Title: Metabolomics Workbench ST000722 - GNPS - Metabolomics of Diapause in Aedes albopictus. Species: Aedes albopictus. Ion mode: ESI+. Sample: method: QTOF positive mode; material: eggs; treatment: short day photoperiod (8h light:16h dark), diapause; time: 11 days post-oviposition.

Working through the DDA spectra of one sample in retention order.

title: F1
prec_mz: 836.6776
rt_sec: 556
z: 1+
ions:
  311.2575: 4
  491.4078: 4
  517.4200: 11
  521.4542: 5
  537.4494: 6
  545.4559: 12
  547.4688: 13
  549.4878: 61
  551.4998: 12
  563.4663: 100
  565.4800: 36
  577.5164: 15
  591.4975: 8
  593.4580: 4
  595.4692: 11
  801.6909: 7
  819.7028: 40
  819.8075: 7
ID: Ion formula probably C53H90NO6+.
Peak formulas, by exact mass: 311.2575 C19H35O3+; 491.4078 C31H55O4+; 521.4542 C33H61O4+; 537.4494 C33H61O5+; 545.4559 C35H61O4+; 547.4688 C35H63O4+; 549.4878 C35H65O4+; 551.4998 C35H67O4+; 563.4663 C35H63O5+; 565.4800 C35H65O5+; 577.5164 C37H69O4+; 591.4975 C37H67O5+; 595.4692 C39H63O4+

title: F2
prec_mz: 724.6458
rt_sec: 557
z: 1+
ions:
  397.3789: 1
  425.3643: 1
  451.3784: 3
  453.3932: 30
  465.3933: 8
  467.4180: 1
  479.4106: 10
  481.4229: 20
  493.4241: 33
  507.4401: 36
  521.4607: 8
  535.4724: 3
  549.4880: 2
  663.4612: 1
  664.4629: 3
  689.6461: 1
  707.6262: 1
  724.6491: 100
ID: triacylglycerol; TG 41:1; C44H82O6; [M+NH4]+.
Peak formulas, by exact mass: 451.3784 C28H51O4+; 453.3932 C28H53O4+; 465.3933 C29H53O4+; 479.4106 C30H55O4+; 481.4229 C30H57O4+; 493.4241 C31H57O4+; 507.4401 C32H59O4+; 535.4724 C34H63O4+ (C10H23NO2 lost); 549.4880 C35H65O4+ (C9H21NO2 lost); 724.6491 precursor

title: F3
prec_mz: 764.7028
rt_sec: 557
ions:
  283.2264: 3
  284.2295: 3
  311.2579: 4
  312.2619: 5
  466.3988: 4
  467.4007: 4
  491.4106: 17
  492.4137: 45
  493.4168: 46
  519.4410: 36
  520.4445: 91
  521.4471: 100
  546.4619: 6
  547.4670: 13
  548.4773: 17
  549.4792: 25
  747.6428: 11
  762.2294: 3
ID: Unknown.

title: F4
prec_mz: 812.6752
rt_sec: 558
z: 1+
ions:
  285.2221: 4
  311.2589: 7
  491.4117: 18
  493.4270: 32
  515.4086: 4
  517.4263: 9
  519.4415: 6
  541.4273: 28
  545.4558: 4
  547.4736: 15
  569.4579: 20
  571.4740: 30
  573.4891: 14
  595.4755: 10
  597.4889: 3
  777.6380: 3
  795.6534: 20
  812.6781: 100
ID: Composition C51H90NO6+; not identified further. Class: Glycerolipids. (p = 1.00).
Peak formulas, by exact mass: 285.2221 C20H29O+; 311.2589 C19H35O3+; 515.4086 C33H55O4+; 517.4263 C33H57O4+; 519.4415 C33H59O4+; 541.4273 C35H57O4+; 545.4558 C35H61O4+; 569.4579 C37H61O4+; 571.4740 C37H63O4+; 573.4891 C37H65O4+; 595.4755 C35H65NO6+•; 597.4889 C39H65O4+; 777.6380 C51H85O5+ (H2O + NH3 lost); 795.6534 C51H87O6+ (NH3 lost); 812.6781 precursor

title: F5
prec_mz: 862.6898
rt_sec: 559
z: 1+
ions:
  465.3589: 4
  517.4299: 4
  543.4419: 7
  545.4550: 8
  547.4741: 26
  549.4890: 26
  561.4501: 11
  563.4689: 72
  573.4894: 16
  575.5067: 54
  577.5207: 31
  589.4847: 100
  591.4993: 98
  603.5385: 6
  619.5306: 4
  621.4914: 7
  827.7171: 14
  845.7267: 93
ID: Composition C55H92NO6+; not identified further. (p = 0.94).
Peak formulas, by exact mass: 543.4419 C35H59O4+; 545.4550 C35H61O4+; 561.4501 C35H61O5+; 591.4993 C37H67O5+; 619.5306 C39H71O5+

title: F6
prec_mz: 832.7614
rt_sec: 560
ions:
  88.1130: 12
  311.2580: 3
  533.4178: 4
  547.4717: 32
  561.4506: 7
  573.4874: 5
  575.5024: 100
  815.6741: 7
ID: No annotation.

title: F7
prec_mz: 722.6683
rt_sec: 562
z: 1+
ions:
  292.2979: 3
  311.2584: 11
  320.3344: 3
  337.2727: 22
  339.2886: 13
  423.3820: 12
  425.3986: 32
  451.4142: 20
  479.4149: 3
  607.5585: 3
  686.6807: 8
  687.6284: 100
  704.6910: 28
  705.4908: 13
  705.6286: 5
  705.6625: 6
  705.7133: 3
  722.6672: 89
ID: diacylglycerol; DG 42:2; C45H84O5; [M+NH4]+.
Peak formulas, by exact mass: 311.2584 C19H35O3+; 337.2727 C21H37O3+; 339.2886 C21H39O3+; 423.3820 C27H51O3+; 425.3986 C27H53O3+; 451.4142 C29H55O3+; 687.6284 C45H83O4+ (H2O + NH3 lost); 722.6672 precursor

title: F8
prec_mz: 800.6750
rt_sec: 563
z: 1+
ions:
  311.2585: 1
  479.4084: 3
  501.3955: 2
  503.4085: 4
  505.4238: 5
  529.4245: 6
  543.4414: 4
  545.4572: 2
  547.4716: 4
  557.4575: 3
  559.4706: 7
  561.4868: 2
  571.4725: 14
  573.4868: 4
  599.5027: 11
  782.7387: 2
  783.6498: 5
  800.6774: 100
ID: triacylglycerol; TG 47:5; C50H86O6; [M+NH4]+.
Peak formulas, by exact mass: 311.2585 C19H35O3+; 479.4084 C30H55O4+; 501.3955 C32H53O4+; 503.4085 C32H55O4+; 505.4238 C32H57O4+; 529.4245 C34H57O4+; 543.4414 C35H59O4+; 545.4572 C35H61O4+; 547.4716 C35H63O4+; 557.4575 C36H61O4+; 559.4706 C36H63O4+; 561.4868 C36H65O4+; 571.4725 C37H63O4+; 573.4868 C37H65O4+; 599.5027 C39H67O4+; 783.6498 C50H87O6+ (NH3 lost); 800.6774 precursor

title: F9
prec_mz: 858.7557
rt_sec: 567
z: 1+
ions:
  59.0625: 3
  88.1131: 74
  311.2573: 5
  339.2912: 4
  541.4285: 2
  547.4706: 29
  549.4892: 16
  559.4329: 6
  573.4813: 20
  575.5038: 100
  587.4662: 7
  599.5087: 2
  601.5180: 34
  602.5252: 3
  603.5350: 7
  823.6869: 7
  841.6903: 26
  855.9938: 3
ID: Composition C54H100NO6+; not identified further. Class: Glycerolipids. (p = 0.98).
Peak formulas, by exact mass: 311.2573 C19H35O3+; 547.4706 C35H63O4+; 549.4892 C35H65O4+; 559.4329 C35H59O5+; 575.5038 C37H67O4+; 587.4662 C37H63O5+; 601.5180 C39H69O4+; 603.5350 C39H71O4+

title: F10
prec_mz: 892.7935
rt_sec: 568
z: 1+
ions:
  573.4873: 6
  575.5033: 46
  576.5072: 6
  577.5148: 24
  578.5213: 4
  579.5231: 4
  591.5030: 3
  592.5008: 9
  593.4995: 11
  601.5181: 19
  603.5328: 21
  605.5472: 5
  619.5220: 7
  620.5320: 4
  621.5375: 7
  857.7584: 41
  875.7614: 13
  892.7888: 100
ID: Composition C55H106NO7+; not identified further. Class: Glycerolipids. (p = 0.99).
Peak formulas, by exact mass: 575.5033 C37H67O4+; 577.5148 C37H69O4+; 592.5008 C37H68O5+•; 593.4995 C36H67NO5+•; 603.5328 C39H71O4+; 605.5472 C39H73O4+; 857.7584 C55H101O6+ (H2O + NH3 lost); 892.7888 precursor

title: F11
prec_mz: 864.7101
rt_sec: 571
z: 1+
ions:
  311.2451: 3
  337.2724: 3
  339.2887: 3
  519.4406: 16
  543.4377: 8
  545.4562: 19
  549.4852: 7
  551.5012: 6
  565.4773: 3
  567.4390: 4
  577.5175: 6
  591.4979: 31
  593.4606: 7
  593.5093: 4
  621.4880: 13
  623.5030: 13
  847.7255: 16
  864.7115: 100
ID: Composition C55H94NO6+; not identified further. Class: Glycerolipids. (p = 0.97).
Peak formulas, by exact mass: 337.2724 C21H37O3+; 339.2887 C21H39O3+; 519.4406 C33H59O4+; 543.4377 C35H59O4+; 545.4562 C35H61O4+; 549.4852 C35H65O4+; 551.5012 C35H67O4+; 567.4390 C37H59O4+; 577.5175 C37H69O4+; 591.4979 C37H67O5+; 593.4606 C35H63NO6+•; 593.5093 C37H69O5+; 621.4880 C41H65O4+; 623.5030 C41H67O4+; 864.7115 precursor

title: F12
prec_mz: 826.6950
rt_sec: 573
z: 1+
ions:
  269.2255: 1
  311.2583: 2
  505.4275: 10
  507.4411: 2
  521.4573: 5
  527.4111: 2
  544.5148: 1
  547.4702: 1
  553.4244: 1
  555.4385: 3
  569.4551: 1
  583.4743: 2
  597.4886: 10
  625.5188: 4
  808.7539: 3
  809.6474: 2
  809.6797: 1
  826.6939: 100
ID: Composition C52H92NO6+; not identified further. Class: Glycerolipids. (p = 0.92).
Peak formulas, by exact mass: 269.2255 C20H29+; 311.2583 C19H35O3+; 507.4411 C32H59O4+; 521.4573 C33H61O4+; 527.4111 C34H55O4+; 547.4702 C35H63O4+; 553.4244 C36H57O4+; 555.4385 C36H59O4+; 569.4551 C37H61O4+; 583.4743 C38H63O4+; 597.4886 C39H65O4+; 625.5188 C41H69O4+; 826.6939 precursor

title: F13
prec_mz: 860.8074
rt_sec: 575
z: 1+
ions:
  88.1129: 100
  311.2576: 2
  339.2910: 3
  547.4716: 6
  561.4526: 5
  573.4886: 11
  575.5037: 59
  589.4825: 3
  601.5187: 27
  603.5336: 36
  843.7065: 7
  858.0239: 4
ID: Composition C55H106NO5+; not identified further. Class: Glycerolipids. (p = 1.00).
Peak formulas, by exact mass: 547.4716 C35H63O4+; 575.5037 C37H67O4+; 603.5336 C39H71O4+

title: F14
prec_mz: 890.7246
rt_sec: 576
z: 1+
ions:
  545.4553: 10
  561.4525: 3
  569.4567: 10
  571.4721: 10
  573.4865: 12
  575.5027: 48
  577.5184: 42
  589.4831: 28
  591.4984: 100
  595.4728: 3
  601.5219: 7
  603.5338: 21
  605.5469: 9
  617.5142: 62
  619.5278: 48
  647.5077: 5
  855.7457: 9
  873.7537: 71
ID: Ion formula probably C57H96NO6+.
Peak formulas, by exact mass: 545.4553 C35H61O4+; 569.4567 C37H61O4+; 571.4721 C37H63O4+; 573.4865 C37H65O4+; 575.5027 C37H67O4+; 577.5184 C37H69O4+; 589.4831 C37H65O5+; 591.4984 C37H67O5+; 603.5338 C39H71O4+; 605.5469 C39H73O4+; 617.5142 C39H69O5+; 619.5278 C39H71O5+

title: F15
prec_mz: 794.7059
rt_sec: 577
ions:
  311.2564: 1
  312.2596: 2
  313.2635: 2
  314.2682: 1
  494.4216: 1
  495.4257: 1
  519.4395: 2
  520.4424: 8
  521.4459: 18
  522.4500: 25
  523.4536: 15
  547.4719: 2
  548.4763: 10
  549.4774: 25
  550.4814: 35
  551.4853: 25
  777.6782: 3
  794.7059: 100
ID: No annotation.

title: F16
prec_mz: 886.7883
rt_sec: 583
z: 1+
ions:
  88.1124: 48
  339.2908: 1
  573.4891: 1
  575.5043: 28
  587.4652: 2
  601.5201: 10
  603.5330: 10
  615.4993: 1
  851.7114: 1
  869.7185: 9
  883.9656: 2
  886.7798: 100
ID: Composition C56H104NO6+; not identified further. Class: Glycerolipids. (p = 0.96).
Peak formulas, by exact mass: 575.5043 C37H67O4+; 587.4652 C37H63O5+; 601.5201 C39H69O4+; 603.5330 C39H71O4+; 886.7798 precursor

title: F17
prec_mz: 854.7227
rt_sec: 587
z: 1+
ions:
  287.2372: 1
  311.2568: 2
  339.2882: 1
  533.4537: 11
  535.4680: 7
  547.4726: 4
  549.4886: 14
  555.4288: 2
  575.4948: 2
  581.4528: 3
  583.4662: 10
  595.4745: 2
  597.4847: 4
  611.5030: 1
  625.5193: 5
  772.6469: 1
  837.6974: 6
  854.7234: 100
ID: triacylglycerol; TG 51:6; C54H92O6; [M+NH4]+. Only the total of carbons and double bonds is known.
Peak formulas, by exact mass: 287.2372 C20H31O+; 311.2568 C19H35O3+; 339.2882 C21H39O3+; 533.4537 C34H61O4+; 535.4680 C34H63O4+; 547.4726 C35H63O4+; 549.4886 C35H65O4+; 555.4288 C35H57NO4+•; 581.4528 C38H61O4+; 595.4745 C39H63O4+; 597.4847 C39H65O4+; 611.5030 C40H67O4+; 625.5193 C41H69O4+; 772.6469 C48H86NO6+ (C6H10 lost); 837.6974 C54H93O6+ (NH3 lost); 854.7234 precursor

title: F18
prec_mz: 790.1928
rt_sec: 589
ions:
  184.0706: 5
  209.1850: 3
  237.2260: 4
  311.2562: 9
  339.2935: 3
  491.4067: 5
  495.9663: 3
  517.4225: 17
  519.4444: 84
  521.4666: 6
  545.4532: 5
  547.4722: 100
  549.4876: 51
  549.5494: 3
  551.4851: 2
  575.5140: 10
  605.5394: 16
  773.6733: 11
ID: Unknown.

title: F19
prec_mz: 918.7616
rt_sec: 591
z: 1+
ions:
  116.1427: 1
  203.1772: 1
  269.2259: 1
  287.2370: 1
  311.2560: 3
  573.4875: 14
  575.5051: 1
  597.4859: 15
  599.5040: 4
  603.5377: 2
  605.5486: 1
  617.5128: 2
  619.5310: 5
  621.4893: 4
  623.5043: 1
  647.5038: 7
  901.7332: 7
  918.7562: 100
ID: Composition C59H100NO6+; not identified further. Class: Glycerolipids. (p = 0.99).
Peak formulas, by exact mass: 269.2259 C20H29+; 287.2370 C20H31O+; 311.2560 C19H35O3+; 573.4875 C37H65O4+; 597.4859 C39H65O4+; 599.5040 C39H67O4+; 605.5486 C39H73O4+; 617.5128 C39H69O5+; 621.4893 C41H65O4+; 623.5043 C41H67O4+; 647.5038 C43H67O4+; 918.7562 precursor

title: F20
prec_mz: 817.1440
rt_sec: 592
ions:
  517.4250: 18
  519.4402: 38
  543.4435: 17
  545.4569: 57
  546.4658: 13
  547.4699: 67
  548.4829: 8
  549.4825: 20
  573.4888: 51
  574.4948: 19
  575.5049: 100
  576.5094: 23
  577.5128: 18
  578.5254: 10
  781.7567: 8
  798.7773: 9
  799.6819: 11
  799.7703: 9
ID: Unassigned.

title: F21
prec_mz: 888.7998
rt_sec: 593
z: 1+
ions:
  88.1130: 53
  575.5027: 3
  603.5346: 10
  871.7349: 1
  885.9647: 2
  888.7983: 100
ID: Composition C56H106NO6+; not identified further. Class: Glycerolipids. (p = 0.97).
Peak formulas, by exact mass: 575.5027 C37H67O4+; 603.5346 C39H71O4+; 888.7983 precursor

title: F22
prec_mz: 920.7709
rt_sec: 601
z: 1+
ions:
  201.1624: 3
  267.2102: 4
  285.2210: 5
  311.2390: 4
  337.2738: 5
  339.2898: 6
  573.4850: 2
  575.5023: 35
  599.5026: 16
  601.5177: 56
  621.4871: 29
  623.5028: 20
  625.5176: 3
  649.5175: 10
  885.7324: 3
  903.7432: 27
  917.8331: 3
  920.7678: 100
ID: Level 3: TG 56:8 | C59H98O6 | [M+NH4]+.
Peak formulas, by exact mass: 201.1624 C15H21+; 267.2102 C20H27+; 285.2210 C20H29O+; 337.2738 C21H37O3+; 339.2898 C21H39O3+; 575.5023 C37H67O4+; 599.5026 C39H67O4+; 601.5177 C39H69O4+; 621.4871 C41H65O4+; 623.5028 C41H67O4+; 625.5176 C41H69O4+; 649.5175 C43H69O4+; 885.7324 C59H97O5+ (H2O + NH3 lost); 903.7432 C59H99O6+ (NH3 lost); 920.7678 precursor

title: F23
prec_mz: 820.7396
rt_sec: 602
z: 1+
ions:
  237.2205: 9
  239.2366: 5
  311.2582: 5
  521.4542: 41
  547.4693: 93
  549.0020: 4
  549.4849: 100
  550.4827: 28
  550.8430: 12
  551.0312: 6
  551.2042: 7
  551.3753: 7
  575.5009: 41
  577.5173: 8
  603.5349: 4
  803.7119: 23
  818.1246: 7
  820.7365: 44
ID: Composition C51H98NO6+; not identified further. (p = 1.00).
Peak formulas, by exact mass: 237.2205 C16H29O+; 239.2366 C16H31O+; 311.2582 C19H35O3+; 521.4542 C33H61O4+; 547.4693 C35H63O4+; 549.4849 C35H65O4+; 550.4827 C34H64NO4+; 575.5009 C37H67O4+; 577.5173 C37H69O4+; 803.7119 C51H95O6+ (NH3 lost); 820.7365 precursor

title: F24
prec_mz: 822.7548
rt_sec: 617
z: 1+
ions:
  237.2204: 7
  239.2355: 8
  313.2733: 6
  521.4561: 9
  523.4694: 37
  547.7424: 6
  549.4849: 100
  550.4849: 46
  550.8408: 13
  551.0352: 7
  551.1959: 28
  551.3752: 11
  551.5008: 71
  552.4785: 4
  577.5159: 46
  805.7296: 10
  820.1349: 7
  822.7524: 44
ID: Composition C51H100NO6+; not identified further. Class: Glycerolipids. (p = 1.00).
Peak formulas, by exact mass: 237.2204 C16H29O+; 239.2355 C16H31O+; 313.2733 C19H37O3+; 521.4561 C33H61O4+; 523.4694 C33H63O4+; 549.4849 C35H65O4+; 550.4849 C34H64NO4+; 551.5008 C35H67O4+; 577.5159 C37H69O4+; 805.7296 C51H97O6+ (NH3 lost); 822.7524 precursor

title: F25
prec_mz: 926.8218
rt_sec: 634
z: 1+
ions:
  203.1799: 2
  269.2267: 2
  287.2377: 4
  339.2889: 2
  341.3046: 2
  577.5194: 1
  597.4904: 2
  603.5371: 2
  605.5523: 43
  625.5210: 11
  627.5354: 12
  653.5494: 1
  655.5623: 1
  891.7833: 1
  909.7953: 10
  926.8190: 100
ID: Composition C59H108NO6+; not identified further. Class: Glycerolipids. (p = 1.00).
Peak formulas, by exact mass: 269.2267 C20H29+; 287.2377 C20H31O+; 339.2889 C21H39O3+; 341.3046 C21H41O3+; 603.5371 C39H71O4+; 625.5210 C41H69O4+; 627.5354 C41H71O4+; 926.8190 precursor

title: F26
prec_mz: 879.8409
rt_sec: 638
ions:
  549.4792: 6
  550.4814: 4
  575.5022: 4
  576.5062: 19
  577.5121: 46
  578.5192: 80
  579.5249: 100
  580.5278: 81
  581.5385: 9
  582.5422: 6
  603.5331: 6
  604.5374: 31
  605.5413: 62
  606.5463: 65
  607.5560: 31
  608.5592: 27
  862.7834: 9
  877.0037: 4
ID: No confident match or formula.

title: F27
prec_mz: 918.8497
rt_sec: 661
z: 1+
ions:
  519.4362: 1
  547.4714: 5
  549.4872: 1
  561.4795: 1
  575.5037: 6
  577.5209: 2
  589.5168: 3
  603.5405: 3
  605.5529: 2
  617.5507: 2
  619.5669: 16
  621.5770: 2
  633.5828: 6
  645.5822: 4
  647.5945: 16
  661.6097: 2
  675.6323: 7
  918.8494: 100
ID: Composition C58H112NO6+; not identified further. Class: Glycerolipids. (p = 0.99).
Peak formulas, by exact mass: 519.4362 C33H59O4+; 547.4714 C35H63O4+; 549.4872 C35H65O4+; 575.5037 C37H67O4+; 577.5209 C37H69O4+; 589.5168 C38H69O4+; 605.5529 C39H73O4+; 617.5507 C40H73O4+; 619.5669 C40H75O4+; 621.5770 C40H77O4+; 633.5828 C41H77O4+; 645.5822 C42H77O4+; 647.5945 C42H79O4+; 661.6097 C43H81O4+; 918.8494 precursor

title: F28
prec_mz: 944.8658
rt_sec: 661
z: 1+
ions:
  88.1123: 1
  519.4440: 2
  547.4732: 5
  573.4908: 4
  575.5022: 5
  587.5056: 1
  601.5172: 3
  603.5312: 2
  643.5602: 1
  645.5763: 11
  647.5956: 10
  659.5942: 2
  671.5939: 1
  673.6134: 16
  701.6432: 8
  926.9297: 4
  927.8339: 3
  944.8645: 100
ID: [M+NH4]+ of TG 57:3, C60H110O6 (rule-based lipid annotation). Sum composition; the individual chains are not resolved.
Peak formulas, by exact mass: 88.1123 C5H14N+; 519.4440 C36H57NO+•; 547.4732 C35H63O4+; 575.5022 C37H67O4+; 587.5056 C38H67O4+; 601.5172 C39H69O4+; 603.5312 C39H71O4+; 645.5763 C42H77O4+; 647.5956 C42H79O4+; 659.5942 C43H79O4+; 671.5939 C44H79O4+; 673.6134 C44H81O4+; 701.6432 C46H85O4+; 927.8339 C60H111O6+ (NH3 lost); 944.8645 precursor

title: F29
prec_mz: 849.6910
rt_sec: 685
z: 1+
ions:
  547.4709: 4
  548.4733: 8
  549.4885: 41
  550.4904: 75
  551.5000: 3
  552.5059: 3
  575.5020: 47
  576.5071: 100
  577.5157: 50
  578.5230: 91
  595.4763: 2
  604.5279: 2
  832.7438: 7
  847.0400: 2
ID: Ion formula probably C53H94NaO6+.
Peak formulas, by exact mass: 549.4885 C35H65O4+
